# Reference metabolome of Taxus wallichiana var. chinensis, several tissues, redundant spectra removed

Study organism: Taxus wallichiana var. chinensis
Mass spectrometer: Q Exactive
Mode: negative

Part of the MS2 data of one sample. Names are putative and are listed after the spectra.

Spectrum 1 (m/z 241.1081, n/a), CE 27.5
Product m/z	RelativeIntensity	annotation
59.014	100	C2H3O2-
197.118	49	C11H17O3- (loss of CO2)
241.108	6	precursor
57.034	4	C3H5O-
137.097	4	C9H13O-
181.087	3
Spectrum 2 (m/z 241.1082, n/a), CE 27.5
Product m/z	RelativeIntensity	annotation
59.014	100	C2H3O2-
197.118	44	C11H17O3- (loss of CO2)
199.097	7	C10H15O4- (loss of C2H2O)
57.035	6	C3H5O-
137.097	5	C9H13O-
181.087	4	C10H13O3- (loss of C2H4O2)
Spectrum 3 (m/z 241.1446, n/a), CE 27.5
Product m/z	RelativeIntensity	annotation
241.145	100	precursor
197.155	41	C12H21O2- (loss of CO2)
179.144	41	C12H19O- (loss of CH2O3)
62.075	1
Spectrum 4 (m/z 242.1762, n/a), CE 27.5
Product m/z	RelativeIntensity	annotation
242.176	100	precursor
225.150	48	C13H21O3- (loss of NH3)
181.160	37	C12H21O- (loss of CH3NO2)
224.166	8	C13H22NO2- (loss of H2O)
225.172	2
198.187	1
Spectrum 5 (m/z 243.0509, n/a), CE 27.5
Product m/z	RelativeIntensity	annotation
213.041	100	C9H9O6- (loss of CH2O)
243.051	99	precursor
137.025	54	C7H5O3-
99.009	33	C4H3O3-
93.035	22	C6H5O-
153.020	16	C7H5O4- (loss of C3H6O3)
155.035	16	C7H7O4- (loss of C3H4O3)
181.014	15	C8H5O5- (loss of C2H6O2)
110.025	9
109.029	7	C6H5O2-
167.035	5	C8H7O4- (loss of C2H4O3)
211.025	4	C9H7O6- (loss of CH4O)
107.014	4
81.035	4
125.025	2
200.057	2

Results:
1 (241.1081): Likely formula C12H18O5 ([M-H]-, ion C12H17O5-).
2 (241.1082): Likely formula C12H18O5 ([M-H]-, ion C12H17O5-).
3 (241.1446): Likely formula C13H22O4 ([M-H]-, ion C13H21O4-).
4 (242.1762): Likely formula C13H25NO3 ([M-H]-, ion C13H24NO3-). Likely class: Fatty Acyls.
Structure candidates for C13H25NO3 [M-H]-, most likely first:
  13-amino-13-oxotridecanoic acid, NC(=O)CCCCCCCCCCCC(=O)O (in silico), p=17%
  something else, p=83%
5 (243.0509): Likely formula C10H12O7 ([M-H]-, ion C10H11O7-).
